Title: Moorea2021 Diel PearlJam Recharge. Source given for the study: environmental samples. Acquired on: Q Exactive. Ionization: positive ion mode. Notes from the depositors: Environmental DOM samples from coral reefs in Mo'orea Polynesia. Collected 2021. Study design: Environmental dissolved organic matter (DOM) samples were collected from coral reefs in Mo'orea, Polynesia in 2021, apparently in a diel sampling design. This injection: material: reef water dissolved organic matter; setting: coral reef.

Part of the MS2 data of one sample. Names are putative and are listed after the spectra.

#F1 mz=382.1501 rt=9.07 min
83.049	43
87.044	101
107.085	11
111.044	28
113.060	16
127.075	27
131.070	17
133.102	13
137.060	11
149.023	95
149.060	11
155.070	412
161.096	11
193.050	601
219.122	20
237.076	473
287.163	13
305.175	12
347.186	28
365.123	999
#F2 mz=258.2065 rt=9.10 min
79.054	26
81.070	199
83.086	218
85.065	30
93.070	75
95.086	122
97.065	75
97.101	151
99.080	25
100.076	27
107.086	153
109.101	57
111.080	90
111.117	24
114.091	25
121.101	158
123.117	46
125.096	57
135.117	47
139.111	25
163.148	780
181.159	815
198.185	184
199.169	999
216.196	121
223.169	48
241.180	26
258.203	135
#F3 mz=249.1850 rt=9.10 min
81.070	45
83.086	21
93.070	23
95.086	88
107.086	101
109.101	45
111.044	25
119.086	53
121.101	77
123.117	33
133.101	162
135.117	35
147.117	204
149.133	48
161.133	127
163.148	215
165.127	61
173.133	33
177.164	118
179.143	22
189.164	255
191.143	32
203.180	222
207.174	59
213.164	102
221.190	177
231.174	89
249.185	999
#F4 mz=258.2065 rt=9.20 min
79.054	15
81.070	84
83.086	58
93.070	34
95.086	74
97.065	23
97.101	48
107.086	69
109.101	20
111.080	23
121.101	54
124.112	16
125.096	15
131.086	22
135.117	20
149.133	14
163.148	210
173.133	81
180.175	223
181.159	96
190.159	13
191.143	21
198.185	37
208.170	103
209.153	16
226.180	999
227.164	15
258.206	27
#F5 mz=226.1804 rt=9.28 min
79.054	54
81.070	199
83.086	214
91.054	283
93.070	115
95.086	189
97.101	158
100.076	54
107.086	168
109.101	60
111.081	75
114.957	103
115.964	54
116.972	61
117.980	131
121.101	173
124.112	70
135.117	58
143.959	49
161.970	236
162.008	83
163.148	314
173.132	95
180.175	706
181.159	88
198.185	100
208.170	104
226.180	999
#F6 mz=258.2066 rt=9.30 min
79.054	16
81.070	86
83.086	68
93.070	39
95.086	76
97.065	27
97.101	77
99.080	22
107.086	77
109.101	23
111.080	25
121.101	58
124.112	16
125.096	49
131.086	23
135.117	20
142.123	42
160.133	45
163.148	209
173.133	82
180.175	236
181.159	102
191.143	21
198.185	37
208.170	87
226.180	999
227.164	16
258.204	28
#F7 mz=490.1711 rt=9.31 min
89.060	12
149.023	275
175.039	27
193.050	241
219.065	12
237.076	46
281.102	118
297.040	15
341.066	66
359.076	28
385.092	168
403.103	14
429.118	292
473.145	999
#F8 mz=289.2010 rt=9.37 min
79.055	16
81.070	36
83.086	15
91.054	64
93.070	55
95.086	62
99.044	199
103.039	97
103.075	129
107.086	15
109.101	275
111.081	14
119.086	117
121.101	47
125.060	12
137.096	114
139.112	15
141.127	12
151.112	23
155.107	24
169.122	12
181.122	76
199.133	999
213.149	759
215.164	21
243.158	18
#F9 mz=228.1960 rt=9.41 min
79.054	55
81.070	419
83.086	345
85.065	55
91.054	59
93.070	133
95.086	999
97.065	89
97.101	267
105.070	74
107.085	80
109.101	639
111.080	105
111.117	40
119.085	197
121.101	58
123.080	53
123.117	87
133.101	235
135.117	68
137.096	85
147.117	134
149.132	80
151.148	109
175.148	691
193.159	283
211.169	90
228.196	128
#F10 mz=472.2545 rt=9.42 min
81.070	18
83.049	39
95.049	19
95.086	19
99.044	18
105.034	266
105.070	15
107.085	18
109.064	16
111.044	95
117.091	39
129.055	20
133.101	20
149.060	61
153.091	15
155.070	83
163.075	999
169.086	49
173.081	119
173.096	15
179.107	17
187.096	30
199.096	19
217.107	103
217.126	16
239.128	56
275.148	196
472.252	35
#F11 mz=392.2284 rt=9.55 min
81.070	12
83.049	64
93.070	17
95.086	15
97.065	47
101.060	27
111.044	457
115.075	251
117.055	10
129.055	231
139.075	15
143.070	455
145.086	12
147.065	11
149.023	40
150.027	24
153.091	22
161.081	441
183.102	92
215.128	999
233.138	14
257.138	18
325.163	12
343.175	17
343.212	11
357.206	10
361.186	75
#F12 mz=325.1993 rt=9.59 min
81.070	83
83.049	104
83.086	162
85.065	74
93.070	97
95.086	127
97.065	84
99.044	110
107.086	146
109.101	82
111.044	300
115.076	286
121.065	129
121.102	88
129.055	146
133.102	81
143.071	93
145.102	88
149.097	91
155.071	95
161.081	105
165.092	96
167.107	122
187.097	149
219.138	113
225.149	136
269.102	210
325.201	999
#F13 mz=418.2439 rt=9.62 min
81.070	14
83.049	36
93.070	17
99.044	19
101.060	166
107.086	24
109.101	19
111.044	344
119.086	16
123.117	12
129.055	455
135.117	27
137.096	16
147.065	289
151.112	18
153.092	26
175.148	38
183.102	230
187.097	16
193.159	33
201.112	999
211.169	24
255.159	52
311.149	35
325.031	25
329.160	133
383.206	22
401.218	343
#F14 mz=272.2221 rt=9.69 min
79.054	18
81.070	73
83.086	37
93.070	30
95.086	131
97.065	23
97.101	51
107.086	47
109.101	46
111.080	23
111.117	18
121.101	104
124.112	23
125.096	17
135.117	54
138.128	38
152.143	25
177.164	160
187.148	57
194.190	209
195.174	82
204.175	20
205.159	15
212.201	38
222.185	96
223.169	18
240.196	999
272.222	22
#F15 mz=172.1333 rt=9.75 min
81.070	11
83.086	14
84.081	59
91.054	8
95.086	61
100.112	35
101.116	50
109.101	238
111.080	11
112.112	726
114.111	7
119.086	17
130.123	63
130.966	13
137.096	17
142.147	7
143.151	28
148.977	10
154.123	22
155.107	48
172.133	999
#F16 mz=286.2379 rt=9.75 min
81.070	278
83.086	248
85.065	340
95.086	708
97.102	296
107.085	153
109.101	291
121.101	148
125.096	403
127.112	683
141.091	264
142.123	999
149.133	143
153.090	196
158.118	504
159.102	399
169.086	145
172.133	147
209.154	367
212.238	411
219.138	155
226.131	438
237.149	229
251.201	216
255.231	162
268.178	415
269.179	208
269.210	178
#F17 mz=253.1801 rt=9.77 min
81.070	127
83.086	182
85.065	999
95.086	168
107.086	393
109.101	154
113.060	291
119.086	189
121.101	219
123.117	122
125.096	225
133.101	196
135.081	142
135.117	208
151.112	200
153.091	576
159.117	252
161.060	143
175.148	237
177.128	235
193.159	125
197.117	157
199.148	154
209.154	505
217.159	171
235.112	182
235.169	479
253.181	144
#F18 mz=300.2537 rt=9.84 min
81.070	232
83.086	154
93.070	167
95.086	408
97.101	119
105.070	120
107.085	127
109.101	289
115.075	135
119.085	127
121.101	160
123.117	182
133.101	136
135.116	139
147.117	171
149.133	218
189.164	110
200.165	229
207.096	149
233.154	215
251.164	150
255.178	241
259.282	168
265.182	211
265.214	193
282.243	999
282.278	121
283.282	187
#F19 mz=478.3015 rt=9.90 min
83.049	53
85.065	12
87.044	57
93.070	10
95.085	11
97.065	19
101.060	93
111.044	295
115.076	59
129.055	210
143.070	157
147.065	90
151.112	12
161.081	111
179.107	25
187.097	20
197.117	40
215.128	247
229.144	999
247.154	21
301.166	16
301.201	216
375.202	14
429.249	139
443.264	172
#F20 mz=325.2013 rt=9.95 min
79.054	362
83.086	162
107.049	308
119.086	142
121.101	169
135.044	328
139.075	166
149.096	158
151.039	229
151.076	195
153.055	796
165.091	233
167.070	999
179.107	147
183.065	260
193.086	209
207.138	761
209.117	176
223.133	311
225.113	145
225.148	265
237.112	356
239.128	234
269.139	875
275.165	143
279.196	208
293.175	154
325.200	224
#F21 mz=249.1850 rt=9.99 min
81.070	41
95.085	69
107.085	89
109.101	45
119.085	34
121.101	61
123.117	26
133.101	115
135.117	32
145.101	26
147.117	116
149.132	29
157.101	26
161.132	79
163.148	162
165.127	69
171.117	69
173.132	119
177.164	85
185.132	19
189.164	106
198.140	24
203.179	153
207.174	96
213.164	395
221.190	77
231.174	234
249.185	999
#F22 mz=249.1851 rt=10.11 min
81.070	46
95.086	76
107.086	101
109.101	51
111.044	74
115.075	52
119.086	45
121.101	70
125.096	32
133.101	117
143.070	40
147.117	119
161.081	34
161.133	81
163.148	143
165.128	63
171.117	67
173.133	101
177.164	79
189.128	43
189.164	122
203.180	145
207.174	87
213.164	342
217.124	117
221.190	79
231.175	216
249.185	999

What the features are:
F1 (382.1501): Likely formula C18H20O8 ([M+NH4]+, ion C18H24NO8+).
Ranked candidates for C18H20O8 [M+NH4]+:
- O=C1CCCCC(=O)OCCOC(=O)c2cccc(c2)C(=O)OCCO1, p=0.15
- O=C1CCCCC(=O)OCCOC(=O)c2ccccc2C(=O)OCCO1 (in silico), p=0.05
- O=C1CCCCC(=O)OCCOC(=O)c2ccc(cc2)C(=O)OCCO1 (in silico), p=0.03
- not listed, p=0.77
Peak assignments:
- 83.049: C5H7O+
- 87.044: C4H7O2+
- 149.023: C8H5O3+
- 155.070: C8H11O3+
- 193.050: C10H9O4+ loss of C8H15NO4
- 237.076: C12H13O5+ loss of C6H11NO3
- 365.123: C18H21O8+ loss of NH3
F2 (258.2065): Composition C14H28NO3+; not identified further. (p = 1.00).
Peak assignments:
- 81.070: C6H9+ loss of C8H19NO3
- 83.086: C6H11+ loss of C8H17NO3
- 93.070: C7H9+ loss of C7H19NO3
- 95.086: C7H11+ loss of C7H17NO3
- 97.065: C6H9O+ loss of C8H19NO2
- 97.101: C7H13+ loss of C7H15NO3
- 107.086: C8H11+ loss of C6H17NO3
- 109.101: C8H13+ loss of C6H15NO3
- 111.080: C7H11O+ loss of C7H17NO2
- 121.101: C9H13+ loss of C5H15NO3
- 123.117: C9H15+ loss of C5H13NO3
- 125.096: C8H13O+ loss of C6H15NO2
- 135.117: C10H15+ loss of C4H13NO3
- 163.148: C12H19+ loss of C2H9NO3
- 181.159: C12H21O+ loss of C2H7NO2
- 198.185: C12H24NO+ loss of C2H4O2
- 199.169: C12H23O2+ loss of C2H5NO
- 216.196: C12H26NO2+ loss of C2H2O
- 223.169: C14H23O2+ loss of H2O + NH3
F3 (249.1850): Composition C16H25O2+; not identified further.
Peak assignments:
- 81.070: C6H9+ loss of C10H16O2
- 83.086: C6H11+ loss of C10H14O2
- 93.070: C7H9+ loss of C9H16O2
- 95.086: C7H11+ loss of C9H14O2
- 107.086: C8H11+ loss of C8H14O2
- 109.101: C8H13+ loss of C8H12O2
- 111.044: C6H7O2+ loss of C10H18
- 119.086: C9H11+ loss of C7H14O2
- 121.101: C9H13+ loss of C7H12O2
- 123.117: C9H15+ loss of C7H10O2
- 133.101: C10H13+ loss of C6H12O2
- 135.117: C10H15+ loss of C6H10O2
- 147.117: C11H15+ loss of C5H10O2
- 149.133: C11H17+ loss of C5H8O2
- 161.133: C12H17+ loss of C4H8O2
- 163.148: C12H19+ loss of C4H6O2
- 165.127: C11H17O+ loss of C5H8O
- 173.133: C13H17+ loss of C3H8O2
- 177.164: C13H21+ loss of C3H4O2
- 179.143: C12H19O+ loss of C4H6O
- 189.164: C14H21+ loss of C2H4O2
- 191.143: C13H19O+ loss of C3H6O
- 203.180: C15H23+ loss of CH2O2
- 207.174: C14H23O+ loss of C2H2O
- 213.164: C16H21+ loss of 2 H2O
- 221.190: C15H25O+ loss of CO
- 231.174: C16H23O+ loss of H2O
- 249.185: C16H25O2+ (precursor)
F4 (258.2065): Composition C14H28NO3+; not identified further. Likely class: Fatty Acyls. (p = 1.00).
Peak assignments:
- 81.070: C6H9+ loss of C8H19NO3
- 83.086: C6H11+ loss of C8H17NO3
- 95.086: C7H11+ loss of C7H17NO3
- 97.101: C7H13+ loss of C7H15NO3
- 107.086: C8H11+ loss of C6H17NO3
- 121.101: C9H13+ loss of C5H15NO3
- 163.148: C12H19+ loss of C2H9NO3
- 173.133: C13H17+ loss of CH11NO3
- 180.175: C12H22N+ loss of C2H6O3
- 181.159: C12H21O+ loss of C2H7NO2
- 208.170: C13H22NO+ loss of CH6O2
- 226.180: C13H24NO2+ loss of CH4O
- 258.206: C14H28NO3+ (precursor)
F5 (226.1804): Composition C13H24NO2+; not identified further.
Peak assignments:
- 79.054: C6H7+ loss of C7H17NO2
- 81.070: C6H9+ loss of C7H15NO2
- 83.086: C6H11+ loss of C7H13NO2
- 91.054: C7H7+ loss of C6H17NO2
- 93.070: C7H9+ loss of C6H15NO2
- 95.086: C7H11+ loss of C6H13NO2
- 97.101: C7H13+ loss of C6H11NO2
- 100.076: C5H10NO+ loss of C8H14O
- 107.086: C8H11+ loss of C5H13NO2
- 109.101: C8H13+ loss of C5H11NO2
- 111.081: C7H11O+ loss of C6H13NO
- 121.101: C9H13+ loss of C4H11NO2
- 124.112: C8H14N+ loss of C5H10O2
- 135.117: C10H15+ loss of C3H9NO2
- 163.148: C12H19+ loss of CH5NO2
- 173.132: C13H17+ loss of 2 H2O + NH3
- 180.175: C12H22N+ loss of CH2O2
- 181.159: C12H21O+ loss of CH3NO
- 198.185: C12H24NO+ loss of CO
- 208.170: C13H22NO+ loss of H2O
- 226.180: C13H24NO2+ (precursor)
F6 (258.2066): Likely formula C14H27NO3 ([M+H]+, ion C14H28NO3+).
Ranked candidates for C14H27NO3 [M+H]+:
- COC(=O)CCCCCCCCCCCC(N)=O (in silico), p=0.09
- 14-amino-14-oxotetradecanoic acid, NC(=O)CCCCCCCCCCCCC(=O)O (in silico), p=0.03
- not listed, p=0.88
Peak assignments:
- 81.070: C6H9+ loss of C8H19NO3
- 83.086: C6H11+ loss of C8H17NO3
- 95.086: C7H11+ loss of C7H17NO3
- 97.101: C7H13+ loss of C7H15NO3
- 107.086: C8H11+ loss of C6H17NO3
- 121.101: C9H13+ loss of C5H15NO3
- 125.096: C8H13O+ loss of C6H15NO2
- 142.123: C8H16NO+ loss of C6H12O2
- 160.133: C8H18NO2+ loss of C6H10O
- 163.148: C12H19+ loss of C2H9NO3
- 173.133: C13H17+ loss of CH11NO3
- 180.175: C12H22N+ loss of C2H6O3
- 181.159: C12H21O+ loss of C2H7NO2
- 208.170: C13H22NO+ loss of CH6O2
- 226.180: C13H24NO2+ loss of CH4O
- 258.204: C14H28NO3+ (precursor)
F7 (490.1711): Likely formula C24H24O10 ([M+NH4]+, ion C24H28NO10+). Likely class: Carboxylic acids and derivatives.
Ranked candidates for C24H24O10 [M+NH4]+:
- O=C1OCCOCCOC(=O)c2ccc(cc2)C(=O)OCCOCCOC(=O)c2ccc1cc2, p=0.22
- O=C1OCCOCCOC(=O)c2cccc(c2)C(=O)OCCOCCOC(=O)c2cccc1c2, p=0.13
- O=C1OCCOCCOC(=O)c2ccccc2C(=O)OCCOCCOC(=O)c2ccccc21, p=0.05
- not listed, p=0.60
Peak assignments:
- 149.023: C8H5O3+
- 193.050: C10H9O4+
- 237.076: C12H13O5+
- 281.102: C14H17O6+
- 341.066: C18H13O7+ loss of C6H15NO3
- 385.092: C20H17O8+ loss of C4H11NO2
- 429.118: C22H21O9+ loss of C2H7NO
- 473.145: C24H25O10+ loss of NH3
F8 (289.2010): Likely formula C15H28O5 ([M+H]+, ion C15H29O5+).
Peak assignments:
- 91.054: C7H7+ loss of C8H22O5
- 93.070: C7H9+ loss of C8H20O5
- 95.086: C7H11+ loss of C8H18O5
- 99.044: C5H7O2+ loss of C10H22O3
- 103.039: C4H7O3+ loss of C11H22O2
- 103.075: C5H11O2+ loss of C10H18O3
- 109.101: C8H13+ loss of C7H16O5
- 119.086: C9H11+ loss of C6H18O5
- 121.101: C9H13+ loss of C6H16O5
- 137.096: C9H13O+ loss of C6H16O4
- 199.133: C11H19O3+ loss of C4H10O2
- 213.149: C12H21O3+ loss of C3H8O2
F9 (228.1960): Composition C13H26NO2+; not identified further. Likely class: Fatty Acyls. (p = 1.00).
Peak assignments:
- 79.054: C6H7+ loss of C7H19NO2
- 81.070: C6H9+ loss of C7H17NO2
- 83.086: C6H11+ loss of C7H15NO2
- 85.065: C5H9O+ loss of C8H17NO
- 91.054: C7H7+ loss of C6H19NO2
- 93.070: C7H9+ loss of C6H17NO2
- 95.086: C7H11+ loss of C6H15NO2
- 97.065: C6H9O+ loss of C7H17NO
- 97.101: C7H13+ loss of C6H13NO2
- 105.070: C8H9+ loss of C5H17NO2
- 107.085: C8H11+ loss of C5H15NO2
- 109.101: C8H13+ loss of C5H13NO2
- 111.080: C7H11O+ loss of C6H15NO
- 111.117: C8H15+ loss of C5H11NO2
- 119.085: C9H11+ loss of C4H15NO2
- 121.101: C9H13+ loss of C4H13NO2
- 123.080: C8H11O+ loss of C5H15NO
- 123.117: C9H15+ loss of C4H11NO2
- 133.101: C10H13+ loss of C3H13NO2
- 135.117: C10H15+ loss of C3H11NO2
- 147.117: C11H15+ loss of C2H11NO2
- 149.132: C11H17+ loss of C2H9NO2
- 151.148: C11H19+ loss of C2H7NO2
- 175.148: C13H19+ loss of 2 H2O + NH3
- 193.159: C13H21O+ loss of H2O + NH3
- 211.169: C13H23O2+ loss of NH3
- 228.196: C13H26NO2+ (precursor)
F10 (472.2545): Likely formula C23H34O9 ([M+NH4]+, ion C23H38NO9+). Likely class: Benzene and substituted derivatives. (p = 0.95).
Peak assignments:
- 105.034: C7H5O+
- 111.044: C6H7O2+
- 149.060: C9H9O2+
- 155.070: C8H11O3+
- 163.075: C10H11O2+
- 169.086: C9H13O3+
- 173.081: C8H13O4+
- 217.107: C10H17O5+
- 239.128: C13H19O4+
- 275.148: C13H23O6+ loss of C10H15NO3
- 472.252: C23H38NO9+ (precursor)
F11 (392.2284): Likely formula C18H30O8 ([M+NH4]+, ion C18H34NO8+). (p = 1.00).
Ranked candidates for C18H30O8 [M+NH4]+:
- COC(=O)CCCCC(=O)OCCCCOC(=O)CCCCC(=O)OC, p=0.31
- not listed, p=0.69
Peak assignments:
- 83.049: C5H7O+
- 97.065: C6H9O+
- 111.044: C6H7O2+
- 115.075: C6H11O2+
- 129.055: C6H9O3+
- 143.070: C7H11O3+
- 161.081: C7H13O4+
- 183.102: C10H15O3+
- 215.128: C11H19O4+ loss of C7H15NO4
- 361.186: C17H29O8+ loss of CH5N
F12 (325.1993): Likely formula C16H30O5 ([M+Na]+, ion C16H30NaO5+). Another ion of the same compound would help confirm this.
Peak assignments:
- 81.070: C6H9+
- 83.049: C5H7O+
- 83.086: C6H11+
- 85.065: C5H9O+
- 93.070: C7H9+
- 95.086: C7H11+
- 97.065: C6H9O+
- 99.044: C5H7O2+
- 107.086: C8H11+
- 109.101: C8H13+
- 111.044: C6H7O2+
- 115.076: C6H11O2+
- 121.065: C8H9O+
- 121.102: C9H13+
- 129.055: C6H9O3+ loss of C10H21NaO2
- 133.102: C10H13+ loss of C6H17NaO5
- 143.071: C7H11O3+ loss of C9H19NaO2
- 145.102: C11H13+ loss of C5H17NaO5
- 149.097: C10H13O+ loss of C6H17NaO4
- 155.071: C8H11O3+ loss of C8H19NaO2
- 161.081: C7H13O4+ loss of C9H17NaO
- 165.092: C10H13O2+ loss of C6H17NaO3
- 167.107: C10H15O2+ loss of C6H15NaO3
- 187.097: C9H15O4+ loss of C7H15NaO
- 219.138: C14H19O2+ loss of C2H11NaO3
- 225.149: C13H21O3+ loss of C3H9NaO2
- 325.201: C16H30NaO5+ (precursor)
F13 (418.2439): Composition C20H36NO8+; not identified further. (p = 1.00).
Peak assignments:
- 101.060: C5H9O2+
- 111.044: C6H7O2+
- 129.055: C6H9O3+
- 147.065: C6H11O4+
- 183.102: C10H15O3+
- 201.112: C10H17O4+
- 255.159: C14H23O4+ loss of C6H13NO4
- 329.160: C16H25O7+ loss of C4H11NO
- 401.218: C20H33O8+ loss of NH3
F14 (272.2221): Composition C15H30NO3+; not identified further. (p = 1.00).
Peak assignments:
- 81.070: C6H9+ loss of C9H21NO3
- 95.086: C7H11+ loss of C8H19NO3
- 97.101: C7H13+ loss of C8H17NO3
- 107.086: C8H11+ loss of C7H19NO3
- 109.101: C8H13+ loss of C7H17NO3
- 121.101: C9H13+ loss of C6H17NO3
- 135.117: C10H15+ loss of C5H15NO3
- 177.164: C13H21+ loss of C2H9NO3
- 187.148: C14H19+ loss of CH11NO3
- 194.190: C13H24N+ loss of C2H6O3
- 195.174: C13H23O+ loss of C2H7NO2
- 222.185: C14H24NO+ loss of CH6O2
- 240.196: C14H26NO2+ loss of CH4O
- 272.222: C15H30NO3+ (precursor)
F15 (172.1333): Composition C9H18NO2+; not identified further. (p = 1.00).
Peak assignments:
- 84.081: C5H10N+ loss of C4H8O2
- 95.086: C7H11+ loss of C2H7NO2
- 100.112: C6H14N+ loss of C3H4O2
- 109.101: C8H13+ loss of CH5NO2
- 112.112: C7H14N+ loss of C2H4O2
- 130.123: C7H16NO+ loss of C2H2O
- 155.107: C9H15O2+ loss of NH3
- 172.133: C9H18NO2+ (precursor)
F16 (286.2379): Composition C16H32NO3+; not identified further. (p = 0.97).
Peak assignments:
- 81.070: C6H9+
- 83.086: C6H11+
- 85.065: C5H9O+
- 95.086: C7H11+ loss of C9H21NO3
- 97.102: C7H13+ loss of C9H19NO3
- 107.085: C8H11+ loss of C8H21NO3
- 109.101: C8H13+ loss of C8H19NO3
- 121.101: C9H13+ loss of C7H19NO3
- 125.096: C8H13O+ loss of C8H19NO2
- 127.112: C8H15O+ loss of C8H17NO2
- 141.091: C8H13O2+ loss of C8H19NO
- 149.133: C11H17+ loss of C5H15NO3
- 153.090: C9H13O2+ loss of C7H19NO
- 158.118: C8H16NO2+ loss of C8H16O
- 159.102: C8H15O3+ loss of C8H17N
- 172.133: C9H18NO2+ loss of C7H14O
- 209.154: C13H21O2+ loss of C3H11NO
- 212.238: C14H30N+ loss of C2H2O3
- 251.201: C16H27O2+ loss of H2O + NH3
F17 (253.1801): Likely formula C15H24O3 ([M+H]+, ion C15H25O3+). (p = 0.85).
Peak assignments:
- 81.070: C6H9+ loss of C9H16O3
- 83.086: C6H11+ loss of C9H14O3
- 85.065: C5H9O+ loss of C10H16O2
- 95.086: C7H11+ loss of C8H14O3
- 107.086: C8H11+ loss of C7H14O3
- 109.101: C8H13+ loss of C7H12O3
- 113.060: C6H9O2+ loss of C9H16O
- 119.086: C9H11+ loss of C6H14O3
- 121.101: C9H13+ loss of C6H12O3
- 123.117: C9H15+ loss of C6H10O3
- 125.096: C8H13O+ loss of C7H12O2
- 133.101: C10H13+ loss of C5H12O3
- 135.081: C9H11O+ loss of C6H14O2
- 135.117: C10H15+ loss of C5H10O3
- 151.112: C10H15O+ loss of C5H10O2
- 153.091: C9H13O2+ loss of C6H12O
- 159.117: C12H15+ loss of C3H10O3
- 175.148: C13H19+ loss of C2H6O3
- 177.128: C12H17O+ loss of C3H8O2
- 193.159: C13H21O+ loss of C2H4O2
- 197.117: C11H17O3+ loss of C4H8
- 199.148: C15H19+ loss of 3 H2O
- 209.154: C13H21O2+ loss of C2H4O
- 217.159: C15H21O+ loss of 2 H2O
- 235.169: C15H23O2+ loss of H2O
- 253.181: C15H25O3+ (precursor)
F18 (300.2537): Composition C17H34NO3+; not identified further. (p = 0.98).
Peak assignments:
- 81.070: C6H9+
- 83.086: C6H11+
- 93.070: C7H9+
- 95.086: C7H11+
- 97.101: C7H13+
- 105.070: C8H9+ loss of C9H25NO3
- 107.085: C8H11+ loss of C9H23NO3
- 109.101: C8H13+ loss of C9H21NO3
- 115.075: C6H11O2+ loss of C11H23NO
- 119.085: C9H11+ loss of C8H23NO3
- 121.101: C9H13+ loss of C8H21NO3
- 123.117: C9H15+ loss of C8H19NO3
- 133.101: C10H13+ loss of C7H21NO3
- 135.116: C10H15+ loss of C7H19NO3
- 147.117: C11H15+ loss of C6H19NO3
- 149.133: C11H17+ loss of C6H17NO3
- 189.164: C14H21+ loss of C3H13NO3
- 200.165: C11H22NO2+ loss of C6H12O
- 282.243: C17H32NO2+ loss of H2O
F19 (478.3015): Likely formula C23H40O9 ([M+NH4]+, ion C23H44NO9+).
Peak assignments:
- 83.049: C5H7O+
- 87.044: C4H7O2+
- 101.060: C5H9O2+
- 111.044: C6H7O2+
- 115.076: C6H11O2+
- 129.055: C6H9O3+
- 143.070: C7H11O3+
- 147.065: C6H11O4+
- 161.081: C7H13O4+
- 197.117: C11H17O3+
- 215.128: C11H19O4+
- 229.144: C12H21O4+
- 301.201: C16H29O5+ loss of C7H15NO4
- 429.249: C22H37O8+ loss of CH7NO
- 443.264: C23H39O8+ loss of H2O + NH3
F20 (325.2013): Composition C18H29O5+; not identified further. (p = 0.99).
Peak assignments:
- 79.054: C6H7+
- 83.086: C6H11+
- 107.049: C7H7O+
- 119.086: C9H11+
- 121.101: C9H13+
- 135.044: C8H7O2+ loss of C10H22O3
- 139.075: C8H11O2+ loss of C10H18O3
- 149.096: C10H13O+ loss of C8H16O4
- 151.039: C8H7O3+ loss of C10H22O2
- 151.076: C9H11O2+ loss of C9H18O3
- 153.055: C8H9O3+ loss of C10H20O2
- 165.091: C10H13O2+ loss of C8H16O3
- 167.070: C9H11O3+ loss of C9H18O2
- 179.107: C11H15O2+ loss of C7H14O3
- 183.065: C9H11O4+ loss of C9H18O
- 193.086: C11H13O3+ loss of C7H16O2
- 207.138: C13H19O2+ loss of C5H10O3
- 209.117: C12H17O3+ loss of C6H12O2
- 223.133: C13H19O3+ loss of C5H10O2
- 225.113: C12H17O4+ loss of C6H12O
- 225.148: C13H21O3+ loss of C5H8O2
- 237.112: C13H17O4+ loss of C5H12O
- 239.128: C13H19O4+ loss of C5H10O
- 269.139: C14H21O5+ loss of C4H8
- 275.165: C17H23O3+ loss of CH6O2
- 279.196: C17H27O3+ loss of CH2O2
- 293.175: C17H25O4+ loss of CH4O
- 325.200: C18H29O5+ (precursor)
F21 (249.1850): Likely formula C16H24O2 ([M+H]+, ion C16H25O2+).
Peak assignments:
- 81.070: C6H9+ loss of C10H16O2
- 95.085: C7H11+ loss of C9H14O2
- 107.085: C8H11+ loss of C8H14O2
- 109.101: C8H13+ loss of C8H12O2
- 119.085: C9H11+ loss of C7H14O2
- 121.101: C9H13+ loss of C7H12O2
- 123.117: C9H15+ loss of C7H10O2
- 133.101: C10H13+ loss of C6H12O2
- 135.117: C10H15+ loss of C6H10O2
- 145.101: C11H13+ loss of C5H12O2
- 147.117: C11H15+ loss of C5H10O2
- 149.132: C11H17+ loss of C5H8O2
- 161.132: C12H17+ loss of C4H8O2
- 163.148: C12H19+ loss of C4H6O2
- 165.127: C11H17O+ loss of C5H8O
- 171.117: C13H15+ loss of C3H10O2
- 173.132: C13H17+ loss of C3H8O2
- 177.164: C13H21+ loss of C3H4O2
- 185.132: C14H17+ loss of C2H8O2
- 189.164: C14H21+ loss of C2H4O2
- 203.179: C15H23+ loss of CH2O2
- 207.174: C14H23O+ loss of C2H2O
- 213.164: C16H21+ loss of 2 H2O
- 221.190: C15H25O+ loss of CO
- 231.174: C16H23O+ loss of H2O
- 249.185: C16H25O2+ (precursor)
F22 (249.1851): Composition C16H25O2+; not identified further.
Peak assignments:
- 81.070: C6H9+ loss of C10H16O2
- 95.086: C7H11+ loss of C9H14O2
- 107.086: C8H11+ loss of C8H14O2
- 109.101: C8H13+ loss of C8H12O2
- 111.044: C6H7O2+ loss of C10H18
- 115.075: C6H11O2+ loss of C10H14
- 119.086: C9H11+ loss of C7H14O2
- 121.101: C9H13+ loss of C7H12O2
- 125.096: C8H13O+ loss of C8H12O
- 133.101: C10H13+ loss of C6H12O2
- 147.117: C11H15+ loss of C5H10O2
- 161.133: C12H17+ loss of C4H8O2
- 163.148: C12H19+ loss of C4H6O2
- 165.128: C11H17O+ loss of C5H8O
- 171.117: C13H15+ loss of C3H10O2
- 173.133: C13H17+ loss of C3H8O2
- 177.164: C13H21+ loss of C3H4O2
- 189.128: C13H17O+ loss of C3H8O
- 189.164: C14H21+ loss of C2H4O2
- 203.180: C15H23+ loss of CH2O2
- 207.174: C14H23O+ loss of C2H2O
- 213.164: C16H21+ loss of 2 H2O
- 221.190: C15H25O+ loss of CO
- 231.175: C16H23O+ loss of H2O
- 249.185: C16H25O2+ (precursor)
